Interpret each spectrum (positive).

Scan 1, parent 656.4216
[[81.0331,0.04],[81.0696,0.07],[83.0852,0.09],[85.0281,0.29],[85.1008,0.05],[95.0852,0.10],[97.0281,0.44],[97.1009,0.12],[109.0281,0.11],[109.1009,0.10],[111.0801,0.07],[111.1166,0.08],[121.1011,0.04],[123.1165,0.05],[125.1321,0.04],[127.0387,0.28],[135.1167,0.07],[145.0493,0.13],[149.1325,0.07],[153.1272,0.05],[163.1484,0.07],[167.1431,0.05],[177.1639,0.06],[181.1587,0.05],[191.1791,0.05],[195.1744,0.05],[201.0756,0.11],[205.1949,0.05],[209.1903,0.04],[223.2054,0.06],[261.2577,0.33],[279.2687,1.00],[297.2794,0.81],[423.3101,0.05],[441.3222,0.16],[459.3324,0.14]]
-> Likely formula C31H58O13 ([M+NH4]+, ion C31H62NO13+). Observed at 621 s.
Peaks: m/z 459.3324 C25H47O7+; m/z 279.2687 C19H35O+; m/z 261.2577 C19H33+; m/z 223.2054 C15H27O+; m/z 209.1903 C14H25O+; m/z 205.1949 C15H25+; m/z 201.0756 C9H13O5+; m/z 195.1744 C13H23O+; m/z 191.1791 C14H23+; m/z 181.1587 C12H21O+; m/z 177.1639 C13H21+; m/z 167.1431 C11H19O+; m/z 163.1484 C12H19+; m/z 153.1272 C10H17O+; m/z 149.1325 C11H17+; m/z 145.0493 C6H9O4+; m/z 135.1167 C10H15+; m/z 127.0387 C6H7O3+; m/z 123.1165 C9H15+; m/z 111.1166 C8H15+; m/z 111.0801 C7H11O+; m/z 109.1009 C8H13+; m/z 109.0281 C6H5O2+; m/z 97.1009 C7H13+; m/z 97.0281 C5H5O2+; m/z 95.0852 C7H11+; m/z 85.1008 C6H13+; m/z 85.0281 C4H5O2+; m/z 83.0852 C6H11+; m/z 81.0696 C6H9+; m/z 81.0331 C5H5O+

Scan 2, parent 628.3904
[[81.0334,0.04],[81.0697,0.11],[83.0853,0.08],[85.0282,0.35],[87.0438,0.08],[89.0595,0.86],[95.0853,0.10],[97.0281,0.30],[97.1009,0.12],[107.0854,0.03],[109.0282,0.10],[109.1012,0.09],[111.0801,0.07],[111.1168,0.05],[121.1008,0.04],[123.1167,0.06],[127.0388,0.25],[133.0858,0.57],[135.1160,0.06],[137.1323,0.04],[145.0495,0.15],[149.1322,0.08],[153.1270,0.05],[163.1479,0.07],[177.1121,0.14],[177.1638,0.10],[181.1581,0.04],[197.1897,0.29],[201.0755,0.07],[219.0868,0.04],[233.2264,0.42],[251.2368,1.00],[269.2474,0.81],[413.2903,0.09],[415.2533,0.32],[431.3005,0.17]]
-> Likely formula C29H54O13 ([M+NH4]+, ion C29H58NO13+). Observed at 583 s.
Peaks: m/z 431.3005 C23H43O7+; m/z 415.2533 C18H39O10+; m/z 269.2474 C17H33O2+; m/z 251.2368 C17H31O+; m/z 233.2264 C17H29+; m/z 219.0868 C9H15O6+; m/z 201.0755 C9H13O5+; m/z 197.1897 C13H25O+; m/z 177.1638 C13H21+; m/z 177.1121 C8H17O4+; m/z 163.1479 C12H19+; m/z 153.1270 C10H17O+; m/z 149.1322 C11H17+; m/z 145.0495 C6H9O4+; m/z 137.1323 C10H17+; m/z 135.1160 C10H15+; m/z 133.0858 C6H13O3+; m/z 127.0388 C6H7O3+; m/z 123.1167 C9H15+; m/z 111.1168 C8H15+; m/z 111.0801 C7H11O+; m/z 109.1012 C8H13+; m/z 109.0282 C6H5O2+; m/z 97.1009 C7H13+; m/z 97.0281 C5H5O2+; m/z 95.0853 C7H11+; m/z 89.0595 C4H9O2+; m/z 87.0438 C4H7O2+; m/z 85.0282 C4H5O2+; m/z 83.0853 C6H11+; m/z 81.0697 C6H9+; m/z 81.0334 C5H5O+

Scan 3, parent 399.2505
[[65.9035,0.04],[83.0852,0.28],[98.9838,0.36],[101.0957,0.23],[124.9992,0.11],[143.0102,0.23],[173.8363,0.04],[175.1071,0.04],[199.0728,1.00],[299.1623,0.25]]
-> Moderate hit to Tri(butoxyethyl)phosphate, C(COCCCC)OP(=O)(OCCOCCCC)OCCOCCCC; C18H39O7P as [M+H]+. The formula is firmer than the structure. Class: Organic phosphoric acids and derivatives. Observed at 613 s.
Peaks: m/z 299.1623 C12H28O6P+; m/z 199.0728 C6H16O5P+; m/z 143.0102 C2H8O5P+; m/z 124.9992 C2H6O4P+; m/z 101.0957 C6H13O+; m/z 98.9838 H4O4P+; m/z 83.0852 C6H11+

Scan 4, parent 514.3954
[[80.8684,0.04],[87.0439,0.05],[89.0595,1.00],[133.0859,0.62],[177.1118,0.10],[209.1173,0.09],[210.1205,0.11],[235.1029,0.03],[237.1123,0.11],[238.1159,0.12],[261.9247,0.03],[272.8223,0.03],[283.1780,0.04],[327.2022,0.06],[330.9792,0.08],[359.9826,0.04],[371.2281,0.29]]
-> Likely formula C25H52O9 ([M+NH4]+, ion C25H56NO9+). Class: Organooxygen compounds. Observed at 581 s.
Chance of each structure for C25H52O9 [M+NH4]+: 0.10 CCCCCCCCCOCCOCCOCCOCCOCCOCCOCCOCCO; 0.07 CCCCCCCC(C)OCCOCCOCCOCCOCCOCCOCCOCCO (in silico); 0.83 other
Peaks: m/z 371.2281 C16H35O9+; m/z 237.1123 C13H17O4+; m/z 209.1173 C12H17O3+; m/z 177.1118 C8H17O4+; m/z 133.0859 C6H13O3+; m/z 89.0595 C4H9O2+; m/z 87.0439 C4H7O2+

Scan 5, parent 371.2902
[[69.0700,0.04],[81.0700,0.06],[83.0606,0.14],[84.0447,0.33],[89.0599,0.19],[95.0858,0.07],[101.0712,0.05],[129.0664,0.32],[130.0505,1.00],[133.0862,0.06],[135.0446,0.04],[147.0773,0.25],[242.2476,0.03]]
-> Likely formula C20H38N2O4 ([M+H]+, ion C20H39N2O4+). Class: Carboxylic acids and derivatives. Observed at 609 s.
Chance of each structure for C20H38N2O4 [M+H]+: 0.09 5-amino-5-oxo-2-(pentadecanoylamino)pentanoic acid, CCCCCCCCCCCCCCC(=O)NC(CCC(N)=O)C(=O)O (in silico); 0.91 other
Peaks: m/z 130.0505 C5H8NO3+; m/z 129.0664 C5H9N2O2+; m/z 101.0712 C4H9N2O+; m/z 95.0858 C7H11+; m/z 84.0447 C4H6NO+; m/z 83.0606 C4H7N2+; m/z 81.0700 C6H9+

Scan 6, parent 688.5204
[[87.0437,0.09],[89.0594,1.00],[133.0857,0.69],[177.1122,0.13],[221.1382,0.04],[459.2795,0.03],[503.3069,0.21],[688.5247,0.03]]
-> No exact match. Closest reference: Polidocanol, CCCCCCCCCCCCOCCOCCOCCOCCOCCOCCOCCOCCOCCO ([M+NH4]+ 600.4681), shifted by +88.0524 (+C4H8O2). Ion C34H74NO12+, neutral C34H70O12. Treat the relationship as a lead only. Observed at 622 s.
Peaks: m/z 688.5247 precursor; m/z 503.3069 C22H47O12+; m/z 459.2795 C20H43O11+; m/z 221.1382 C10H21O5+; m/z 177.1122 C8H17O4+; m/z 133.0857 C6H13O3+; m/z 89.0594 C4H9O2+; m/z 87.0437 C4H7O2+

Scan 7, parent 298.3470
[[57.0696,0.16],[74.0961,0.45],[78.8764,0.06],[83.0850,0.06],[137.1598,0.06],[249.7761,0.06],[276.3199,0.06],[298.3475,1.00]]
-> The ion is C20H44N+. Class: Organonitrogen compounds. Observed at 593 s.
Peaks: m/z 298.3475 precursor; m/z 83.0850 C6H11+; m/z 74.0961 C4H12N+; m/z 57.0696 C4H9+

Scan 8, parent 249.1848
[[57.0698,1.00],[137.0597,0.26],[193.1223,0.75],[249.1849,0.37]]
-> The ion is C16H25O2+. Observed at 599 s.
Peaks: m/z 249.1849 precursor; m/z 193.1223 C12H17O2+ (C4H8 lost); m/z 137.0597 C8H9O2+; m/z 57.0698 C4H9+

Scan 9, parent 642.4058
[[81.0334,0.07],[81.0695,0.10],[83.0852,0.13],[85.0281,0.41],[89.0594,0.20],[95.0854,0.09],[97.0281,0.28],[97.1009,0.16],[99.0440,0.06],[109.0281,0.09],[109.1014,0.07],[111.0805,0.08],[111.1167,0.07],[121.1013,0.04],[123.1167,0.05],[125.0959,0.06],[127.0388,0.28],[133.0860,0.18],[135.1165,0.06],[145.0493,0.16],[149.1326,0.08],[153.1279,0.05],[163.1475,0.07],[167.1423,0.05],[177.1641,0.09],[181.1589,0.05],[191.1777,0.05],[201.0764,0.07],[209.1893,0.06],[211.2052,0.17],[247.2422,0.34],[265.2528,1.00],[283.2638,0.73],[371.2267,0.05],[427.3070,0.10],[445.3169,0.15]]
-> Likely formula C30H56O13 ([M+NH4]+, ion C30H60NO13+). Observed at 607 s.
Peaks: m/z 445.3169 C27H43NO4+•; m/z 371.2267 C16H35O9+; m/z 265.2528 C18H33O+; m/z 247.2422 C18H31+; m/z 211.2052 C14H27O+; m/z 209.1893 C14H25O+; m/z 201.0764 C9H13O5+; m/z 181.1589 C12H21O+; m/z 177.1641 C13H21+; m/z 167.1423 C11H19O+; m/z 163.1475 C12H19+; m/z 153.1279 C10H17O+; m/z 149.1326 C11H17+; m/z 145.0493 C6H9O4+; m/z 135.1165 C10H15+; m/z 133.0860 C6H13O3+; m/z 127.0388 C6H7O3+; m/z 125.0959 C8H13O+; m/z 123.1167 C9H15+; m/z 121.1013 C9H13+; m/z 111.1167 C8H15+; m/z 111.0805 C7H11O+; m/z 109.1014 C8H13+; m/z 109.0281 C6H5O2+; m/z 99.0440 C5H7O2+; m/z 97.1009 C7H13+; m/z 97.0281 C5H5O2+; m/z 95.0854 C7H11+; m/z 89.0594 C4H9O2+; m/z 85.0281 C4H5O2+; m/z 83.0852 C6H11+; m/z 81.0695 C6H9+; m/z 81.0334 C5H5O+

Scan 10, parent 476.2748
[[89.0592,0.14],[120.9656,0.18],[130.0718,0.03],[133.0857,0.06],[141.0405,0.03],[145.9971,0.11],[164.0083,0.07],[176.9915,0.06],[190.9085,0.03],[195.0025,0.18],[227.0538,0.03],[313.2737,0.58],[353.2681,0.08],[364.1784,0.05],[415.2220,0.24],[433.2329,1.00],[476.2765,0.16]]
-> Lipid LPE 16:0 (C21H44NO7P, [M+Na]+), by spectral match. Class: lysophosphatidylethanolamine. Observed at 616 s.
Peaks: m/z 476.2765 precursor; m/z 433.2329 C19H39NaO7P+ (C2H5N lost); m/z 415.2220 C19H37NaO6P+ (C2H7NO lost); m/z 313.2737 C19H37O3+; m/z 195.0025 C3H9NaO6P+; m/z 176.9915 C3H7NaO5P+; m/z 164.0083 C2H8NNaO4P+; m/z 145.9971 C2H6NNaO3P+

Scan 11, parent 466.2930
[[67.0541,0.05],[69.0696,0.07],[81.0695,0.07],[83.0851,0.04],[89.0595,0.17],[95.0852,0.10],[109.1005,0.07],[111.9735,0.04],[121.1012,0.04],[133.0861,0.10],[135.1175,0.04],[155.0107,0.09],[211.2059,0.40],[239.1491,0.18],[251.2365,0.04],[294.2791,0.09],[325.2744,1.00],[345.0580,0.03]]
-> Fragments are those of a lysophosphatidylethanolamine. Mass fits LPE 17:1, C22H44NO7P, as [M+H]+. Double-bond position and branching are not determined. Observed at 603 s.
Peaks: m/z 294.2791 C19H36NO+; m/z 211.2059 C14H27O+; m/z 155.0107 C3H8O5P+; m/z 135.1175 C10H15+; m/z 133.0861 C6H13O3+; m/z 109.1005 C8H13+; m/z 95.0852 C7H11+; m/z 89.0595 C4H9O2+; m/z 83.0851 C6H11+; m/z 81.0695 C6H9+; m/z 69.0696 C5H9+; m/z 67.0541 C5H7+

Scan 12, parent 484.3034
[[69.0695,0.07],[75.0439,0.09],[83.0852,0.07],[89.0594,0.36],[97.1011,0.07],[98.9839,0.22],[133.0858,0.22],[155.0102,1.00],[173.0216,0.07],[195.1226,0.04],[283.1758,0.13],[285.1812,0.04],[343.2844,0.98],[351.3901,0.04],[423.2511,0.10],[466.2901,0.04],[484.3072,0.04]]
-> The ion is C22H47NO8P+. Class: Glycerophospholipids. Observed at 594 s.
Peaks: m/z 484.3072 precursor; m/z 423.2511 C20H40O7P+ (C2H7NO lost); m/z 343.2844 C20H39O4+; m/z 195.1226 C8H19O5+; m/z 173.0216 C3H10O6P+; m/z 155.0102 C3H8O5P+; m/z 133.0858 C6H13O3+; m/z 98.9839 H4O4P+; m/z 97.1011 C7H13+; m/z 89.0594 C4H9O2+; m/z 83.0852 C6H11+; m/z 75.0439 C3H7O2+; m/z 69.0695 C5H9+

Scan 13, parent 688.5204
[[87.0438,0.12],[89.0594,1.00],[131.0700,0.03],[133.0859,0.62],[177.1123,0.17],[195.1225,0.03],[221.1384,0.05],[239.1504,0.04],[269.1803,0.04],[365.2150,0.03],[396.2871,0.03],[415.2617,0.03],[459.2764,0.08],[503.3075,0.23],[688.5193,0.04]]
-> Likely formula C34H70O12 ([M+NH4]+, ion C34H74NO12+). Class: Organooxygen compounds. Observed at 579 s.
Chance of each structure for C34H70O12 [M+NH4]+: 0.36 CCCCCCCCCCCCOCCOCCOCCOCCOCCOCCOCCOCCOCCOCCOCCO; 0.04 CCCCCCCCCCC(C)OCCOCCOCCOCCOCCOCCOCCOCCOCCOCCOCCO (in silico); 0.60 other
Peaks: m/z 688.5193 precursor; m/z 221.1384 C10H21O5+; m/z 177.1123 C8H17O4+; m/z 133.0859 C6H13O3+; m/z 89.0594 C4H9O2+; m/z 87.0438 C4H7O2+

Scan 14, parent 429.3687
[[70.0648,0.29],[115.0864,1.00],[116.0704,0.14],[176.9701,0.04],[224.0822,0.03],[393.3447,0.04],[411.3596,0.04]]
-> Likely formula C24H48N2O4 ([M+H]+, ion C24H49N2O4+). Class: Carboxylic acids and derivatives. Observed at 579 s.
Chance of each structure for C24H48N2O4 [M+H]+: 0.21 CCCCCCCCCCCCCCCCC(O)CC(=O)NC(CCCN)C(=O)O (in silico); 0.79 other
Peaks: m/z 116.0704 C5H10NO2+; m/z 115.0864 C5H11N2O+; m/z 70.0648 C4H8N+

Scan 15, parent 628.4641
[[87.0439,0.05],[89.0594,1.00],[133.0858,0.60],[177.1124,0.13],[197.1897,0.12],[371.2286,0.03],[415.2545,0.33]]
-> Likely formula C31H62O11 ([M+NH4]+, ion C31H66NO11+). Observed at 597 s.
Peaks: m/z 415.2545 C18H39O10+; m/z 197.1897 C13H25O+; m/z 177.1124 C8H17O4+; m/z 133.0858 C6H13O3+; m/z 89.0594 C4H9O2+; m/z 87.0439 C4H7O2+

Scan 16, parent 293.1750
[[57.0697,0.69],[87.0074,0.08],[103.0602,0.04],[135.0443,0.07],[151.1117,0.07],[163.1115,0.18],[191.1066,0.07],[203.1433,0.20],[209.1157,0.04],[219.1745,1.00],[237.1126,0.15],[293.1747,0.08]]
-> Likely formula C17H24O4 ([M+H]+, ion C17H25O4+). Observed at 581 s.
Chance of each structure for C17H24O4 [M+H]+: 0.48 3-(3,5-ditert-butyl-4-hydroxyphenyl)-2-oxopropanoic acid, CC(C)(C)c1cc(CC(=O)C(=O)O)cc(C(C)(C)C)c1O; 0.52 other
Peaks: m/z 293.1747 precursor; m/z 237.1126 C13H17O4+ (C4H8 lost); m/z 219.1745 C15H23O+ (C2H2O3 lost); m/z 203.1433 C14H19O+ (C3H6O3 lost); m/z 191.1066 C12H15O2+; m/z 163.1115 C11H15O+; m/z 151.1117 C10H15O+; m/z 135.0443 C8H7O2+; m/z 87.0074 C3H3O3+; m/z 57.0697 C4H9+

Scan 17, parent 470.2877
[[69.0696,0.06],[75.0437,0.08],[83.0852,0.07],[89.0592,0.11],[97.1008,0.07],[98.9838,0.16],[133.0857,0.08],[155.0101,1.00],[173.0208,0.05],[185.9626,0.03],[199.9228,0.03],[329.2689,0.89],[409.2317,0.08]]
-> The ion is C21H45NO8P+. Class: Glycerophospholipids. Observed at 575 s.
Peaks: m/z 329.2689 C19H37O4+; m/z 173.0208 C3H10O6P+; m/z 155.0101 C3H8O5P+; m/z 133.0857 C6H13O3+; m/z 98.9838 H4O4P+; m/z 97.1008 C7H13+; m/z 89.0592 C4H9O2+; m/z 83.0852 C6H11+; m/z 75.0437 C3H7O2+; m/z 69.0696 C5H9+

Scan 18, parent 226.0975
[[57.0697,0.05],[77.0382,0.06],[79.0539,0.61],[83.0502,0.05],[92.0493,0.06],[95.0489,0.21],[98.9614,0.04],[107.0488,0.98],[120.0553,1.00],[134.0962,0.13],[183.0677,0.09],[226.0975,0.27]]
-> Drometrizole, C13H11N3O, [M+H]+, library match (level 2). SMILES Cc1ccc(O)c(-n2nc3ccccc3n2)c1. Observed at 619 s.
Peaks: m/z 226.0975 precursor; m/z 120.0553 C6H6N3+ (*n1nc2ccccc2n1); m/z 107.0488 C7H7O+ (*c1cc(C)ccc1O); m/z 95.0489 C6H7O+; m/z 92.0493 C6H6N+; m/z 79.0539 C6H7+; m/z 77.0382 C6H5+ phenyl

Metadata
Organism or sample type: Amycolatopsis japonicum
Mass spectrometer: Orbitrap ID-X
Study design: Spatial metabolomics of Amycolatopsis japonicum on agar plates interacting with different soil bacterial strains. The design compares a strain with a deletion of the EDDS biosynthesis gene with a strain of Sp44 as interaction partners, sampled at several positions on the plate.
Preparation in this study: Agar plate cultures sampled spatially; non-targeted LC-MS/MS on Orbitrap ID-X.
Setting: agar plate
Dataset: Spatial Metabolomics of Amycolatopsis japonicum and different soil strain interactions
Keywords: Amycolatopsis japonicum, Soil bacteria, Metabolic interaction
